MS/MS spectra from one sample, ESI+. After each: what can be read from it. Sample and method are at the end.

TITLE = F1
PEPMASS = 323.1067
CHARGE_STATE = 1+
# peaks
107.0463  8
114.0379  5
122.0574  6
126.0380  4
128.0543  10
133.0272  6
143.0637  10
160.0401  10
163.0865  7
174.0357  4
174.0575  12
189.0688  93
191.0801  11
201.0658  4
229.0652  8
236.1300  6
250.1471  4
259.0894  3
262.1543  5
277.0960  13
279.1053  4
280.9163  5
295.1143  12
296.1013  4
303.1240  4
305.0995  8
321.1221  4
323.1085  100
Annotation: Likely formula C15H18N2O4S ([M+H]+, ion C15H19N2O4S+). (p = 0.93). tR 0.7 min.

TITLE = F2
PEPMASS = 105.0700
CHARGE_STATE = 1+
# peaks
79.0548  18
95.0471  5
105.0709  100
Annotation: Ion formula C8H9+; adduct and structure open. (p = 0.98). tR 0.7 min.

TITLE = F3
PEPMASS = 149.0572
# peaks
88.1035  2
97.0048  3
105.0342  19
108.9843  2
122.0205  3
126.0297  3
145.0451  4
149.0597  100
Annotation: No confident match or formula. tR 1.3 min.

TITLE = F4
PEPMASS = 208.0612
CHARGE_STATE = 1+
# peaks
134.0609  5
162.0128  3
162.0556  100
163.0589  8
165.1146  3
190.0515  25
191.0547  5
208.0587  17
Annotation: Likely formula C10H9NO4 ([M+H]+, ion C10H10NO4+). (p = 0.97). tR 1.4 min.
Chance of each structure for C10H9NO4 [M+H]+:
  2-(6-hydroxy-2-oxo-1,3-dihydroindol-3-yl)acetic acid, O=C(O)CC1C(=O)Nc2cc(O)ccc21 (0.08)
  2-(7-hydroxy-2-oxo-1,3-dihydroindol-3-yl)acetic acid, O=C(O)CC1C(=O)Nc2c(O)cccc21 (0.07)
  2-(5-hydroxy-2-oxo-1,3-dihydroindol-3-yl)acetic acid, O=C(O)CC1C(=O)Nc2ccc(O)cc21 (in silico) (0.05)
  none of these (0.80)

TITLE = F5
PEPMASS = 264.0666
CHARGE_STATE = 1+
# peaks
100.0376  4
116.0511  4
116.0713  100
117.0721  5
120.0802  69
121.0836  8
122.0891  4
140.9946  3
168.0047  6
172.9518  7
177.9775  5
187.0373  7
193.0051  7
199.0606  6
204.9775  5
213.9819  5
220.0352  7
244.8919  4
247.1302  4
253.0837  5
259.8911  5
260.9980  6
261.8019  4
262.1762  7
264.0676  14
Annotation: Likely formula C11H15NO3S ([M+Na]+, ion C11H15NNaO3S+). This ion alone may not settle the call. (p = 0.92). tR 2.1 min.

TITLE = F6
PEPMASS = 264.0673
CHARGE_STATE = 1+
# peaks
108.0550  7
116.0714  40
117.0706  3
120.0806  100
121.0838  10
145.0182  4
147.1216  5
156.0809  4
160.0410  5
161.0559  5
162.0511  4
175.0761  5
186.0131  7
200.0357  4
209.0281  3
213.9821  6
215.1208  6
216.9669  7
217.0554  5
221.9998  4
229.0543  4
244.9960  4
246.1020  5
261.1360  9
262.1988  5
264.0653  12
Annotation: Likely formula C11H15NO3S ([M+Na]+, ion C11H15NNaO3S+). This ion alone may not settle the call. (p = 0.92). tR 2.1 min.

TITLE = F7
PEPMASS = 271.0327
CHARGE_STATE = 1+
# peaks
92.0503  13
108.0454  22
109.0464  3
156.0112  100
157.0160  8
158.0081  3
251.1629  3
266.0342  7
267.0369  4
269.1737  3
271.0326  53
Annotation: Formula C9H10N4O2S2, ion [M+H]+. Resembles sulfamethizole (Cc1nnc(NS(=O)(=O)c2ccc(N)cc2)s1) but not peak for peak; possibly an isomer. tR 2.2 min.

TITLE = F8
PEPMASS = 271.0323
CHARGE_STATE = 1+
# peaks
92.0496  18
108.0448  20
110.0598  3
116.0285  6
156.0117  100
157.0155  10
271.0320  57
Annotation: Assigned ions: 156.0117 C6H6NO2S+, 108.0448 C6H6NO+, 92.0496 C6H6N+. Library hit: sulfamethizole; C9H10N4O2S2; [M+H]+; O=S(=O)(Nc1nnc(C)s1)c1ccc(N)cc1. tR 2.2 min.

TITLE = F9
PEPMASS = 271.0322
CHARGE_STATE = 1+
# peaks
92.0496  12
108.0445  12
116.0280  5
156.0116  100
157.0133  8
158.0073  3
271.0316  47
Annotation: Main product ions: 156.0116 C6H6NO2S+, 116.0280 C3H6N3S+, 108.0445 C6H6NO+, 92.0496 C6H6N+. [M+H]+ of sulfamethizole (C9H10N4O2S2); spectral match. Cc1nnc(NS(=O)(=O)c2ccc(N)cc2)s1. tR 2.2 min.

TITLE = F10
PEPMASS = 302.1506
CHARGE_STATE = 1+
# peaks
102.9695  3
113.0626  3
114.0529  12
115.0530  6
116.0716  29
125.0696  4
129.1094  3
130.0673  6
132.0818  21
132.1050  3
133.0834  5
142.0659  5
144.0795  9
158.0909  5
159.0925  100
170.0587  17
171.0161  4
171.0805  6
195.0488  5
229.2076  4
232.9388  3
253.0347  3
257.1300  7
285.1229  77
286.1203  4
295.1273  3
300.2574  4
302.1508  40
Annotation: [M+H]+ of C16H19N3O3. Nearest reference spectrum trp-pro, NC(Cc1c[nH]c2ccccc12)C(=O)N1CCCC1C(=O)O; the fit is partial, so an isomer is as likely. tR 2.3 min.

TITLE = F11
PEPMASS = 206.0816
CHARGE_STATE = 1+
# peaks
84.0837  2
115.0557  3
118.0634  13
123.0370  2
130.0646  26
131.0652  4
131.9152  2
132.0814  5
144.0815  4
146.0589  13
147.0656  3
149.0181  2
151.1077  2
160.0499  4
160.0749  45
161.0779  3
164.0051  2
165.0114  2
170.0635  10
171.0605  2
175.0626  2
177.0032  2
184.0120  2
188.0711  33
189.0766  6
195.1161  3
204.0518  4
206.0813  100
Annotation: Tentative: Indolelactic acid (C11H11NO3, [M+H]+), O=C(O)C(O)Cc1c[nH]c2ccccc12, or a close isomer. tR 2.5 min.

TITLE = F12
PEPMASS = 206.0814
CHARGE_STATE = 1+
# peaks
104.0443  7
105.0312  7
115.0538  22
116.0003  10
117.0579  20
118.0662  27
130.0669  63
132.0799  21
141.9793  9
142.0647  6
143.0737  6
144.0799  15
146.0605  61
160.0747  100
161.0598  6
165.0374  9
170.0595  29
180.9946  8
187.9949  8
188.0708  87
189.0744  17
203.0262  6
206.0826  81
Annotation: Main product ions: 188.0708 C11H10NO2+, 160.0747 C10H10NO+, 146.0605 C9H8NO+. [M+H]+, C11H11NO3, O=C(O)C(O)Cc1c[nH]c2ccccc12, Indolelactic acid [level 2]. tR 2.6 min.

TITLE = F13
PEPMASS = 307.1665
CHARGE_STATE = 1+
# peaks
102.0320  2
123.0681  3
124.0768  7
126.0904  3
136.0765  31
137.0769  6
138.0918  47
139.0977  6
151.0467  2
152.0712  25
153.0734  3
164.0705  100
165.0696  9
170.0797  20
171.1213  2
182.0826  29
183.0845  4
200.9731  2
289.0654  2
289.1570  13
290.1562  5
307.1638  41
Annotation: Main product ions: 182.0826 C9H12NO3+, 164.0705 C9H10NO2+, 138.0918 C8H12NO+, 136.0765 C8H10NO+. Ion formula C16H23N2O4+; adduct and structure open. (p = 0.99). tR 2.7 min.

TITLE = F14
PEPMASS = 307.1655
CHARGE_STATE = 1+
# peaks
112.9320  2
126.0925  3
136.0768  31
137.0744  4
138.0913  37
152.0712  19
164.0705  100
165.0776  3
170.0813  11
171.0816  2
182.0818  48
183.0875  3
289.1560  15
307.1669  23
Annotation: Ion formula C16H23N2O4+; adduct and structure open. (p = 0.99). tR 2.8 min.

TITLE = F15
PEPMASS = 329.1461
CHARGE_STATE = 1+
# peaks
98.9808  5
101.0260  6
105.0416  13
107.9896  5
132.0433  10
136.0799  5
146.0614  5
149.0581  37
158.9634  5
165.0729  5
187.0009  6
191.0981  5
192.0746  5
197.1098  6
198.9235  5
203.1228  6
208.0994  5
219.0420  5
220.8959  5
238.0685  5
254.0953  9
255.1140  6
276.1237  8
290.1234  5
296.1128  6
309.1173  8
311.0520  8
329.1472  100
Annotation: Ion formula C16H22N2NaO4+; adduct and structure open. This ion alone may not settle the call. (p = 0.97). tR 2.8 min.

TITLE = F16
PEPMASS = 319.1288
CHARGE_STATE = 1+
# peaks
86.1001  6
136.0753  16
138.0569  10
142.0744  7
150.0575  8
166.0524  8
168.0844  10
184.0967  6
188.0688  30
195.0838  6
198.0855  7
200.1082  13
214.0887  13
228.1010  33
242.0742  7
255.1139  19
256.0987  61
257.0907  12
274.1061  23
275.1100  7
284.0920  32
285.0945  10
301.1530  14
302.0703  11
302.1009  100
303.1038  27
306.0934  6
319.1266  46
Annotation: Ion formula C16H19N2O5+; adduct and structure open. (p = 0.98). tR 3.2 min.

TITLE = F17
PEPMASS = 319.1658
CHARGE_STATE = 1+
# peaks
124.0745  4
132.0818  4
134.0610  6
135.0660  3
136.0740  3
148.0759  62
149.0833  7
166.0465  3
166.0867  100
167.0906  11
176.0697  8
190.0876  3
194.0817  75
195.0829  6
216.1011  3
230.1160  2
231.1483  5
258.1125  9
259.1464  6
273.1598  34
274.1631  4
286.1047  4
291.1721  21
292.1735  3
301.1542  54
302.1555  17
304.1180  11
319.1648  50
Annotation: Fragments: 301.1542 C17H21N2O3+, 291.1721 C16H23N2O3+, 273.1598 C16H21N2O2+, 194.0817 C10H12NO3+, 166.0867 C9H12NO2+, 148.0759 C9H10NO+. Likely formula C17H22N2O4 ([M+H]+, ion C17H23N2O4+). (p = 0.95). tR 3.2 min.

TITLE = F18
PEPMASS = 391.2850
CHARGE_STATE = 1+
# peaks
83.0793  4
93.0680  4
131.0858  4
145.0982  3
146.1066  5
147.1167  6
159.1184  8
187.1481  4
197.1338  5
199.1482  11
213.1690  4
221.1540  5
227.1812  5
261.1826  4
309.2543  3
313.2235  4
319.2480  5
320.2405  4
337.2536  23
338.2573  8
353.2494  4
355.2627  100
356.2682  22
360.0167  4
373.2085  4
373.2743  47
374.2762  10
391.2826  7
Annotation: Tentative: 3a,7k-chenodeoxy-cholic-acid (C24H38O4, [M+H]+), CC(CCC(=O)O)C1CCC2C3C(=O)CC4CC(O)CCC4(C)C3CCC12C, or a close isomer. tR 3.4 min.

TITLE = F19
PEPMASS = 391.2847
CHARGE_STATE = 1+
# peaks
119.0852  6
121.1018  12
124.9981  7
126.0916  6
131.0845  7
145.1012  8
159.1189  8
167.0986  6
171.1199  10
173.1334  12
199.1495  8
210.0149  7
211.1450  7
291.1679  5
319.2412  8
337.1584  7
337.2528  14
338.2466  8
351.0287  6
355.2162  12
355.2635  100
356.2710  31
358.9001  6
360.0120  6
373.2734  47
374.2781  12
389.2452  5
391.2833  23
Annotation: Assigned ions: 373.2734 C24H37O3+, 355.2635 C24H35O2+. Ion formula C24H39O4+; adduct and structure open. (p = 0.99). tR 3.4 min.

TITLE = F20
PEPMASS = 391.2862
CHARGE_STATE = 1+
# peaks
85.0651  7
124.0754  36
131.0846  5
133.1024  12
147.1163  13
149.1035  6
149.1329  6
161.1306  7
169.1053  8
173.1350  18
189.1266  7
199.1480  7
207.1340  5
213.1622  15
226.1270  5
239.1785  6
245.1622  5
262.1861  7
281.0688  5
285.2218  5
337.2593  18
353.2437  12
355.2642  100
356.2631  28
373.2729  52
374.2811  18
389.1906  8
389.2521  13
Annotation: Ion formula C24H39O4+; adduct and structure open. (p = 1.00). tR 3.7 min.

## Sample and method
Organism or sample type: Homo sapiens
MS platform: impact
Study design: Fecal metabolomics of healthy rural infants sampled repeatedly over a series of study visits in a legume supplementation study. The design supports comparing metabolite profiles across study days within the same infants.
Time: day 2
Material: feces
Method: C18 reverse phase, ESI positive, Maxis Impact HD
Clinical group: healthy
Extract: ethanol-water (9:1)
Dataset: Malawi Legume Study
